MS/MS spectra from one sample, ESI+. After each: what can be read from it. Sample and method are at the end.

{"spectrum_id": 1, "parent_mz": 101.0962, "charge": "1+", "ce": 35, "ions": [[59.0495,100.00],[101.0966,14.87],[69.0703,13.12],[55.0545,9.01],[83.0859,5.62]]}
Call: Peaks explained: 83.0859 C6H11+, 69.0703 C5H9+, 59.0495 C3H7O+, 55.0545 C4H7+. Ion formula C6H13O+; adduct and structure open. (p = 1.00). Elutes at 712 s.
Ranked candidates for C6H12O [M+H]+: 0.11 Methyl isobutyl ketone, CC(=O)CC(C)C; 0.03 1-methoxy-1,2-dimethylcyclopropane, COC1(C)CC1C; 0.86 something else

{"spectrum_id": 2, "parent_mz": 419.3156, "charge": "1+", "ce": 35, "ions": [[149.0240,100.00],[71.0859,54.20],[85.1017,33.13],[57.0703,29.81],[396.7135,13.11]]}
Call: Formula C26H42O4 ([M+H]+), rings plus double bonds: 6. No structure assigned. Elutes at 713 s.

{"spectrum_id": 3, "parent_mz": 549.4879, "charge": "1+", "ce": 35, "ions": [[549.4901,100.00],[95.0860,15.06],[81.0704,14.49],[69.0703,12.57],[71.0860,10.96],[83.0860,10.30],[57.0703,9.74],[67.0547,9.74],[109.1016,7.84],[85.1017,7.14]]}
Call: Fragment formulas: 95.0860 C7H11+, 83.0860 C6H11+, 81.0704 C6H9+, 71.0860 C5H11+, 69.0703 C5H9+, 57.0703 C4H9+. Ion formula C35H65O4+; adduct and structure open. (p = 1.00). Elutes at 713 s.

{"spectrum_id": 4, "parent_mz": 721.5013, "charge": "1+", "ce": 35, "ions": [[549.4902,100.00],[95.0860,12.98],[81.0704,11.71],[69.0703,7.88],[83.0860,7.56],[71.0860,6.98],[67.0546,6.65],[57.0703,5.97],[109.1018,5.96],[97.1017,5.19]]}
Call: Main product ions: 549.4902 C35H65O4+, 95.0860 C7H11+, 81.0704 C6H9+. C38H74O10P+; most likely C38H73O10P as [M+H]+. No structure assigned. Class: Glycerophospholipids. (p = 0.97). Elutes at 714 s.

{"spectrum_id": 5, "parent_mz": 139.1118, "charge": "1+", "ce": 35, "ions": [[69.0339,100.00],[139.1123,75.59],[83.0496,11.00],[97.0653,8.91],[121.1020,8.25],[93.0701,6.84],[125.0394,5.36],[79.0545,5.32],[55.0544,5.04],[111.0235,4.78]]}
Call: Neutral losses: H2O (water) to 121.1020. Isophorone, C9H14O, [M+H]+, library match (level 2). SMILES CC1=CC(=O)CC(C)(C)C1. Elutes at 714 s.

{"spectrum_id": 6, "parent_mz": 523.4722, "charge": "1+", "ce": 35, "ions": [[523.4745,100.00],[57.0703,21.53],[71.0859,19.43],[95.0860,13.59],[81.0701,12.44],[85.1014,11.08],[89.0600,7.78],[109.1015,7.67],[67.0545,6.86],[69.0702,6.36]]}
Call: Fragments: 71.0859 C5H11+, 57.0703 C4H9+. C33H63O4+; most likely C33H64O5 as [M+H-H2O]+. No structure assigned. (p = 0.92). Elutes at 714 s.

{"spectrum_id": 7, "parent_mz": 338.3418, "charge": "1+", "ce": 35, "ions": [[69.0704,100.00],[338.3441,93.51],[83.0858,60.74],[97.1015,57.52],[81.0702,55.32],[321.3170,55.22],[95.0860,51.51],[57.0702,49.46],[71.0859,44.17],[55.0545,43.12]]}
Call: Level 3: C22H43NO | [M+H]+ | FA 22:1 amide or isomer. The chain is known only by its carbons and double bonds. Elutes at 714 s.

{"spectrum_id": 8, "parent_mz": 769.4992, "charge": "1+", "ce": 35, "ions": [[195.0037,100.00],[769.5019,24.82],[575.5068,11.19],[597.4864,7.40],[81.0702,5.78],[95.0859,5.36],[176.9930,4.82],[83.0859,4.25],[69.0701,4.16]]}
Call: C40H75NaO10P+; most likely C40H75O10P as [M+Na]+. No structure assigned. (p = 0.97). Elutes at 715 s.

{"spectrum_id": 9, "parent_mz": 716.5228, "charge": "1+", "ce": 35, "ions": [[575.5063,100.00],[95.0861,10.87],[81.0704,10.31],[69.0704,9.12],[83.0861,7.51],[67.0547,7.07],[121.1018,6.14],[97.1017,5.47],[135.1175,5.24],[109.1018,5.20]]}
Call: Assigned ions: 575.5063 C37H67O4+, 95.0861 C7H11+. PE 34:2, C39H74NO8P, [M+H]+; phosphatidylethanolamine by its class-specific fragments. Sum composition; the individual chains are not resolved. Elutes at 715 s.

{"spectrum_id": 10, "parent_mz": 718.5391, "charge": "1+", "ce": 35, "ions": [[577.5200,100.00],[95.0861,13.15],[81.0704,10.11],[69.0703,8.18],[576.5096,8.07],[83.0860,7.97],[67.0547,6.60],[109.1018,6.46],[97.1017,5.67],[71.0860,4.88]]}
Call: Assigned ions: 577.5200 C37H69O4+, 95.0861 C7H11+, 83.0860 C6H11+, 81.0704 C6H9+, 69.0703 C5H9+, 67.0547 C5H7+. phosphatidylethanolamine; PE 34:1; C39H76NO8P; [M+H]+. Elutes at 715 s.

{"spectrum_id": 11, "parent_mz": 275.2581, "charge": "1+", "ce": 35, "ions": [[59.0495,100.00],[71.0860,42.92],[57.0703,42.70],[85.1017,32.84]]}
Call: Assigned ions: 85.1017 C6H13+, 71.0860 C5H11+, 59.0495 C3H7O+, 57.0703 C4H9+. C16H35O3+; most likely C16H34O3 as [M+H]+. No structure assigned. (p = 0.99). Elutes at 715 s.
Ranked candidates for C16H34O3 [M+H]+: 0.11 1-(1-decoxypropan-2-yloxy)propan-2-ol, CCCCCCCCCCOCC(C)OCC(C)O; 0.08 CC(C)CCCC(C)CCOCC(C)OCC(C)O (in silico); 0.81 something else

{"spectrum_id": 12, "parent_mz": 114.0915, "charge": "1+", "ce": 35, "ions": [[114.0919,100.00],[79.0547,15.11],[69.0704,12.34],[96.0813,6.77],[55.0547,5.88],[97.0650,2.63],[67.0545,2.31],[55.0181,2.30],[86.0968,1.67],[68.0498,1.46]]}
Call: Ion formula C6H12NO+; adduct and structure open. (p = 1.00). Elutes at 716 s.

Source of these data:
Source: Vibrio cholerae
Mass spectrometer: Thermo Fusion Orbitrap
Material: bacterial cells
Strain: N16961 background
Method: rp pos
Dataset: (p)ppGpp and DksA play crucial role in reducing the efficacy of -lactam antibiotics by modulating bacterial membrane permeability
